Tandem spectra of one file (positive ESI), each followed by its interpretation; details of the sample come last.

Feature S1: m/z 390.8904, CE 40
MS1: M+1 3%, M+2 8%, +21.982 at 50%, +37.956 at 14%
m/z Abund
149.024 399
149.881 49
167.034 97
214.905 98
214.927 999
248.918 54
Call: No confident match or formula. tR 17.0 min.

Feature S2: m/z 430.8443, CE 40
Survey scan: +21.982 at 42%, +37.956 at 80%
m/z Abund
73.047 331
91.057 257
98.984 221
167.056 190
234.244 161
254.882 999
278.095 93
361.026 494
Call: No annotation. tR 16.5 min.

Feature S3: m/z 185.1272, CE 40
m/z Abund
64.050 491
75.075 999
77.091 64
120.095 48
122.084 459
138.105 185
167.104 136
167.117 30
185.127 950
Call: Unassigned. tR 14.1 min.

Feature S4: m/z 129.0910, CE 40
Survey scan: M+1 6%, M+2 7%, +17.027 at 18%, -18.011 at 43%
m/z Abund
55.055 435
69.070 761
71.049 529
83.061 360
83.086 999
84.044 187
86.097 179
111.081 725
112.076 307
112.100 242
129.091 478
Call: The precursor loses H2O (water) to 111.081, CH2O2 (formic acid (or H2O + CO)) to 83.086, C3H6O2 (methyl acetate or propionic acid) to 55.055. C7H12O2, seen as [M+H]+. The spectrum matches 5-propyloxolan-2-one, CCCC1CCC(=O)O1 (MSI level 2). tR 16.6 min.

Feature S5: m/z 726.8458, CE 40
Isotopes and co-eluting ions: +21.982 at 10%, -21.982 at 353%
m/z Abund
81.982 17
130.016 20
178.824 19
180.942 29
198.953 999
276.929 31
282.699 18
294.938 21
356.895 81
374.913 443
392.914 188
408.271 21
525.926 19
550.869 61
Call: Unknown. tR 15.7 min.

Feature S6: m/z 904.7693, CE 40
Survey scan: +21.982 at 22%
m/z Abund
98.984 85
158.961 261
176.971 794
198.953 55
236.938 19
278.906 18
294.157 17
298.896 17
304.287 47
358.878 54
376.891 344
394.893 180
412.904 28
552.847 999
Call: No confident match or formula. tR 15.7 min.

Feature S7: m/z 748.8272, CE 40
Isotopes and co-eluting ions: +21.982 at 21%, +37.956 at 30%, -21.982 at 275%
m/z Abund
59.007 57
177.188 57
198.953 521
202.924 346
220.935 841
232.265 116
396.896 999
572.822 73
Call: No confident match or formula. tR 17.0 min.

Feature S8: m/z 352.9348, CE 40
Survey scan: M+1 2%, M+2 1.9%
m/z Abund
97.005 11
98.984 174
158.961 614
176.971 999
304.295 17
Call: Not annotated. tR 15.7 min.

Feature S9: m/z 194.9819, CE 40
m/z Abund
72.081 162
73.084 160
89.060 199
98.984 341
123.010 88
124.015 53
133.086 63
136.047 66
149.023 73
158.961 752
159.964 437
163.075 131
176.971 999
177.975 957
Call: Composition CH9O7P2+; not identified further. This ion alone may not settle the call. tR 14.2 min.

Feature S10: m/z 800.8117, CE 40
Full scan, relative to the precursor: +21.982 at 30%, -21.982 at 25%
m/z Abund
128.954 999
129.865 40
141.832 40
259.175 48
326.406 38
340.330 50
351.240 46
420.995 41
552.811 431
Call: Not annotated. tR 15.9 min.

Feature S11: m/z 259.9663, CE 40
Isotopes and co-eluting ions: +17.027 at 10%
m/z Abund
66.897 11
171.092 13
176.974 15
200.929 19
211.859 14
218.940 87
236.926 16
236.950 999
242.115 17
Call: Unassigned. tR 15.5 min.

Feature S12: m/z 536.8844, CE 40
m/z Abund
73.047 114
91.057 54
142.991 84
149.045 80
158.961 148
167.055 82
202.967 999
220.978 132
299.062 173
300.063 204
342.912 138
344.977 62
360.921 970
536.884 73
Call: Unknown. tR 15.3 min.

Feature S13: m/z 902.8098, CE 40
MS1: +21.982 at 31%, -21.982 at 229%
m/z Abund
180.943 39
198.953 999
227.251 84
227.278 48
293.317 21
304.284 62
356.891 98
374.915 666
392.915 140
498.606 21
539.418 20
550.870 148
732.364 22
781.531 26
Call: No confident match or formula. tR 15.7 min.

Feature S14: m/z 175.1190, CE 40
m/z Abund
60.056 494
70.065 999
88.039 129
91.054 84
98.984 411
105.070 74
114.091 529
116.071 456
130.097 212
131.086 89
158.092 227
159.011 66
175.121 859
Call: No annotation. tR 14.4 min.

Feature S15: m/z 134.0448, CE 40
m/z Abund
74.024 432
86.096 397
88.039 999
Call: Main product ions: 88.039 C3H6NO2+, 74.024 C2H4NO2+. Best structure, with high confidence: Aspartic acid, NC(CC(=O)O)C(=O)O (C4H7NO4, [M+H]+). Likely class: Carboxylic acids and derivatives. tR 16.9 min.
Possible structures for C4H7NO4 [M+H]+ (probability): Aspartic acid, NC(CC(=O)O)C(=O)O 0.96 | other 0.04

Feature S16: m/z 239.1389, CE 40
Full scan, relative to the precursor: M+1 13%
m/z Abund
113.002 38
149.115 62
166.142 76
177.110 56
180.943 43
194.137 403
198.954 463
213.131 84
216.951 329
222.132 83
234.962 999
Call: No confident match or formula. tR 14.6 min.

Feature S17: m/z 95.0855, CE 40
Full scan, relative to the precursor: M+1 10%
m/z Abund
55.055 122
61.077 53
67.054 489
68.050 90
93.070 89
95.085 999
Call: Assigned ions: 67.054 C5H7+, 55.055 C4H7+. Composition C7H11+; not identified further. tR 16.8 min.

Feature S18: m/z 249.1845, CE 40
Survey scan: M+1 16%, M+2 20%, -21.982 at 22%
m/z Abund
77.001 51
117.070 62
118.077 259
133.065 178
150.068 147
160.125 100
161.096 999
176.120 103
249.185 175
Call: Assigned ions: 161.096 C11H13O+, 133.065 C9H9O+, 117.070 C9H9+. Composition C16H25O2+; not identified further. Likely class: Organooxygen compounds. tR 15.3 min.

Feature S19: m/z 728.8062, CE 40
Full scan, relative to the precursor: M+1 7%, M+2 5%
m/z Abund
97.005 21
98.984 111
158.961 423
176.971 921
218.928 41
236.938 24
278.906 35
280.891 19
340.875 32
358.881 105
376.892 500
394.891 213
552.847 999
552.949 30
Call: Unknown. tR 14.3 min.

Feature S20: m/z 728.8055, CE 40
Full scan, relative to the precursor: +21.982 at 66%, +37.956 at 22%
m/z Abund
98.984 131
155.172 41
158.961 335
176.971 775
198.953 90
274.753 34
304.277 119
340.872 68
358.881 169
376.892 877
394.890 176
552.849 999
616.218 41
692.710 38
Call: No confident match or formula. tR 17.0 min.

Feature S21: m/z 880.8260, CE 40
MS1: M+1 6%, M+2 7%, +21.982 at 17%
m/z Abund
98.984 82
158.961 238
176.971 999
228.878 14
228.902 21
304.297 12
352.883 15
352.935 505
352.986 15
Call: No annotation. tR 15.5 min.

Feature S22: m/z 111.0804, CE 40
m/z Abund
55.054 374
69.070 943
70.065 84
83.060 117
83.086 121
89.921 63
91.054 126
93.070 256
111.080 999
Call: Composition C7H11O+; not identified further. tR 14.8 min.

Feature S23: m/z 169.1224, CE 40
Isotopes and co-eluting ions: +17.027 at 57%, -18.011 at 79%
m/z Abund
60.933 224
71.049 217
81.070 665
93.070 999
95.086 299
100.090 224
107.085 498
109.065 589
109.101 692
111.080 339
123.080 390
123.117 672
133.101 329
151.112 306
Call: Peaks explained: 109.101 C8H13+, 93.070 C7H9+. Likely formula C10H16O2 ([M+H]+, ion C10H17O2+). Likely class: Lactones. tR 14.3 min.

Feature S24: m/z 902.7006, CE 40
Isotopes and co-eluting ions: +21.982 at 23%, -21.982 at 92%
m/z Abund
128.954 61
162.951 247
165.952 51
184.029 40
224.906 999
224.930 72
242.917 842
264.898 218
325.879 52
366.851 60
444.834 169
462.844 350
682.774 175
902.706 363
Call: Unassigned. tR 15.8 min.

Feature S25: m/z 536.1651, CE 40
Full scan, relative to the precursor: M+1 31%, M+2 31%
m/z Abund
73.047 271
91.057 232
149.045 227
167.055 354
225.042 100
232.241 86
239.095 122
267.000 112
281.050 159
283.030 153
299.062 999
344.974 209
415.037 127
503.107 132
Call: No confident match or formula. tR 16.0 min.

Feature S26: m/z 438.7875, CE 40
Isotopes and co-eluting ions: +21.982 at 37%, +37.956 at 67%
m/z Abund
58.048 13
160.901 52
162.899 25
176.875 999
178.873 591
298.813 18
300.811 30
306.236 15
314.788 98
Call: Unknown. tR 16.3 min.

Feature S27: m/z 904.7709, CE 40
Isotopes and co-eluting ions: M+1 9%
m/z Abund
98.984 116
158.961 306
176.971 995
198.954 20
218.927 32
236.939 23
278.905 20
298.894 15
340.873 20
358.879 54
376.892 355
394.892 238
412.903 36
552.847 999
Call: Not annotated. tR 15.1 min.

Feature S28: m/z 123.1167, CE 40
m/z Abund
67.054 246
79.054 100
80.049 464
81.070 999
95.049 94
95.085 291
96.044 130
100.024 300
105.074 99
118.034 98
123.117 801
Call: Peaks explained: 95.085 C7H11+, 81.070 C6H9+, 79.054 C6H7+, 67.054 C5H7+. Composition C9H15+; not identified further. tR 16.8 min.

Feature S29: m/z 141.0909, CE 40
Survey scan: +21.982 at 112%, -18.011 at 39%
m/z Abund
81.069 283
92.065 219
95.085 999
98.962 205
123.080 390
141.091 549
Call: Fragment formulas: 123.080 C8H11O+, 95.085 C7H11+. Composition C8H13O2+; not identified further. tR 14.3 min.

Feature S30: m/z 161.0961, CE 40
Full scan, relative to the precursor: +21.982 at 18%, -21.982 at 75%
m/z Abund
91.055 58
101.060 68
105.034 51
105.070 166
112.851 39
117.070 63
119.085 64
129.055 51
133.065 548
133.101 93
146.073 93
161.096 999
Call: Main product ions: 133.065 C9H9O+, 105.070 C8H9+. Composition C11H13O+; not identified further. tR 14.9 min.

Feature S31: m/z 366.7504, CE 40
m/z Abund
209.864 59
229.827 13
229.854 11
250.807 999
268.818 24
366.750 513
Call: Unassigned. tR 16.4 min.

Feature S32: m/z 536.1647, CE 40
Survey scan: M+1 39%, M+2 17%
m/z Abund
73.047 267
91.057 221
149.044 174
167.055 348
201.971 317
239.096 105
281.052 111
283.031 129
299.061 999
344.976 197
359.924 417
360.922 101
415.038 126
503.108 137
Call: No annotation. tR 14.4 min.

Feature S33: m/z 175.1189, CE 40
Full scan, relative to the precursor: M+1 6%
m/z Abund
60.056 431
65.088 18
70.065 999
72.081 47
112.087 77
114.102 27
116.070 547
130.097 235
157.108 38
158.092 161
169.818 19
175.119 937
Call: Neutral losses: H3N (ammonia) to 158.092. Arginine, C6H14N4O2, [M+H]+, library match (level 2). SMILES N=C(N)NCCCC(N)C(=O)O. Class: Organic acids and derivatives / Carboxylic acids and derivatives. tR 14.0 min.

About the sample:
Mass spectrometer: Thermo Q Exactive HF-X Orbitrap
Run details: run type: pooled QC; method: data-dependent MS/MS, positive mode; material: Brain; chromatography: HILIC; SeQuant ZIC- pHILIC (150 x 2.1mm,5um)
Data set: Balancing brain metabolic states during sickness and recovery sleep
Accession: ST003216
